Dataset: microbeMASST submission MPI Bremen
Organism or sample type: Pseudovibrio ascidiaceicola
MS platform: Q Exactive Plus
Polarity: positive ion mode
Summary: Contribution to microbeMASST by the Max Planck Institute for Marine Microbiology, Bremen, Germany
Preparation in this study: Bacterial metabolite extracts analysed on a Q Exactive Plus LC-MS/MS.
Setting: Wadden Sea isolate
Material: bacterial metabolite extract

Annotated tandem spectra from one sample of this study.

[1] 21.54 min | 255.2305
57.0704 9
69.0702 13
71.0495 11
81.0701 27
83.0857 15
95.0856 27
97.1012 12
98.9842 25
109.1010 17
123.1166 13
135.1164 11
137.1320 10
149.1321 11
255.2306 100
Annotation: The ion is C16H31O2+.
Fragment ions: m/z 255.2306 C16H31O2+ precursor; m/z 137.1320 C10H17+; m/z 135.1164 C10H15+; m/z 123.1166 C9H15+; m/z 109.1010 C8H13+; m/z 97.1012 C7H13+; m/z 95.0856 C7H11+; m/z 83.0857 C6H11+; m/z 81.0701 C6H9+; m/z 71.0495 C4H7O+; m/z 69.0702 C5H9+; m/z 57.0704 C4H9+

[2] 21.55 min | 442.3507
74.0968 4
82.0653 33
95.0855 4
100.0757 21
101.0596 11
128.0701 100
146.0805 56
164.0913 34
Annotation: Best ion formula, uncertain: C25H48NO5+.
Fragment ions: m/z 164.0913 C6H14NO4+; m/z 146.0805 C6H12NO3+; m/z 128.0701 C6H10NO2+; m/z 101.0596 C5H9O2+; m/z 100.0757 C5H10NO+; m/z 82.0653 C5H8N+; m/z 74.0968 C4H12N+

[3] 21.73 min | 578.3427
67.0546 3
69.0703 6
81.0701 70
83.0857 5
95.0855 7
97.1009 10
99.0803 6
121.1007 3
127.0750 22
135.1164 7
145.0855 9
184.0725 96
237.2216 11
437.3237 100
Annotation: The ion is C28H53NO9P+. Likely class: Glycerophospholipids.
Fragment ions: m/z 437.3237 C26H45O5+; m/z 237.2216 C16H29O+; m/z 184.0725 C5H15NO4P+; m/z 145.0855 C7H13O3+; m/z 135.1164 C10H15+; m/z 127.0750 C7H11O2+; m/z 99.0803 C6H11O+; m/z 97.1009 C7H13+; m/z 95.0855 C7H11+; m/z 83.0857 C6H11+; m/z 81.0701 C6H9+; m/z 69.0703 C5H9+

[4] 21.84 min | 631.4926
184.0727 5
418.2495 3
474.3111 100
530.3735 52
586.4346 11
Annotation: No confident match or formula.

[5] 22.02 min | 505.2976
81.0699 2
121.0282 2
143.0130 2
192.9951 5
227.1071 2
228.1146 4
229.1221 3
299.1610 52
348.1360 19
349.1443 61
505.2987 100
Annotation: No annotation.

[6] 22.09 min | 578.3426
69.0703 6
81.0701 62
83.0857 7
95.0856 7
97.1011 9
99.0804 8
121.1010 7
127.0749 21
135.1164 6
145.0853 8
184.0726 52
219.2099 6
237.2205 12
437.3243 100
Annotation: The ion is C28H53NO9P+. Likely class: Glycerophospholipids.
Fragment ions: m/z 437.3243 C26H45O5+; m/z 237.2205 C16H29O+; m/z 219.2099 C16H27+; m/z 184.0726 C5H15NO4P+; m/z 145.0853 C7H13O3+; m/z 135.1164 C10H15+; m/z 127.0749 C7H11O2+; m/z 121.1010 C9H13+; m/z 99.0804 C6H11O+; m/z 97.1011 C7H13+; m/z 95.0856 C7H11+; m/z 83.0857 C6H11+; m/z 81.0701 C6H9+; m/z 69.0703 C5H9+

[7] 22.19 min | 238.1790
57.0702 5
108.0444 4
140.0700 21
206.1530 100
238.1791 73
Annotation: Ion C14H24NO2+, likely [M+H]+ of C14H23NO2; structure open.
Fragment ions: m/z 238.1791 C14H24NO2+ precursor; m/z 206.1530 C13H20NO+ (loss of CH4O); m/z 140.0700 C7H10NO2+ (loss of C7H14); m/z 108.0444 C6H6NO+; m/z 57.0702 C4H9+

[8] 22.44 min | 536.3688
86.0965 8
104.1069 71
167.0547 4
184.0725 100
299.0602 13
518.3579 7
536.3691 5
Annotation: lysophosphatidylcholine; LPC 19:1; C27H54NO7P; [M+H]+.
Fragment ions: m/z 536.3691 C27H55NO7P+ precursor; m/z 518.3579 C27H53NO6P+ (loss of H2O); m/z 184.0725 C5H15NO4P+; m/z 104.1069 C5H14NO+; m/z 86.0965 C5H12N+

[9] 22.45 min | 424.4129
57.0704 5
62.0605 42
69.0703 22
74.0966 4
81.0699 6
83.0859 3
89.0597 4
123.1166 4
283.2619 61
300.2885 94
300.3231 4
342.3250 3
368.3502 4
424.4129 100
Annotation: Ion C27H54NO2+, likely [M+H]+ of C27H53NO2; structure open.
Fragment ions: m/z 424.4129 C27H54NO2+ precursor; m/z 300.2885 C18H38NO2+; m/z 283.2619 C18H35O2+; m/z 123.1166 C9H15+; m/z 81.0699 C6H9+; m/z 74.0966 C4H12N+; m/z 69.0703 C5H9+; m/z 62.0605 C2H8NO+; m/z 57.0704 C4H9+
Ranked candidates for C27H53NO2 [M+H]+: 19% CCCCCCCCCCCCCCCC(=O)OCCN1C(C)(C)CCCC1(C)C (in silico); 81% other

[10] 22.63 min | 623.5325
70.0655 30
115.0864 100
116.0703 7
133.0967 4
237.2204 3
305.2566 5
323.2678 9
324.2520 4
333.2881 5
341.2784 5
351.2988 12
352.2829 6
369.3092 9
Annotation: Ion C37H71N2O5+, likely [M+H]+ of C37H70N2O5; structure open.
Fragment ions: m/z 369.3092 C21H41N2O3+; m/z 352.2829 C21H38NO3+; m/z 351.2988 C21H39N2O2+; m/z 341.2784 C19H37N2O3+; m/z 333.2881 C21H37N2O+; m/z 324.2520 C19H34NO3+; m/z 323.2678 C19H35N2O2+; m/z 116.0703 C5H10NO2+; m/z 115.0864 C5H11N2O+; m/z 70.0655 C4H8N+
Ranked candidates for C37H70N2O5 [M+H]+: 12% CCCCCCC=CCCCCCCCC(=O)OC(CCCCCCCCCCCCC)CC(=O)NC(CCCN)C(=O)O (in silico); 10% CCCCCCC=CCCCCCCCC(=O)OC(CCCCCCCC)CCCCCCC(=O)NC(CCCN)C(=O)O; 3% CCCCCCC=CCCCCCCCC(=O)OC(CCCCCCC)CCCCCCCC(=O)NC(CCCN)C(=O)O (in silico); 75% other

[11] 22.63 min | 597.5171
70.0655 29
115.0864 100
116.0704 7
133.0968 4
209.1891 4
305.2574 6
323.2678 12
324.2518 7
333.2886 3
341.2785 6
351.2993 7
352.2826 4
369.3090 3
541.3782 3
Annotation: Ion C35H69N2O5+, likely [M+H]+ of C35H68N2O5; structure open.
Fragment ions: m/z 352.2826 C21H38NO3+; m/z 351.2993 C21H39N2O2+; m/z 341.2785 C19H37N2O3+; m/z 324.2518 C19H34NO3+; m/z 323.2678 C19H35N2O2+; m/z 305.2574 C19H33N2O+; m/z 116.0704 C5H10NO2+; m/z 115.0864 C5H11N2O+; m/z 70.0655 C4H8N+
Ranked candidates for C35H68N2O5 [M+H]+: 17% CCCCCCCCCCCCCCCC(=O)OC(CCCCCCCCCCC)CC(=O)NC(CCCN)C(=O)O (in silico); 13% CCCCCCCCCCCCCCCC(=O)OC(CCCCCC)CCCCCCC(=O)NC(CCCN)C(=O)O; 70% other

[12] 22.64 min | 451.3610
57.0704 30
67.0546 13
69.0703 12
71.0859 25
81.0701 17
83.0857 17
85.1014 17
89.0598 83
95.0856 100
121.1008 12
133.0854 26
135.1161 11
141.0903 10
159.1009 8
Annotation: The ion is C24H51O7+. Another ion of the same compound would help confirm this.
Fragment ions: m/z 159.1009 C8H15O3+; m/z 141.0903 C8H13O2+; m/z 135.1161 C10H15+; m/z 121.1008 C9H13+; m/z 95.0856 C7H11+; m/z 85.1014 C6H13+; m/z 83.0857 C6H11+; m/z 81.0701 C6H9+; m/z 71.0859 C5H11+; m/z 69.0703 C5H9+; m/z 67.0546 C5H7+; m/z 57.0704 C4H9+
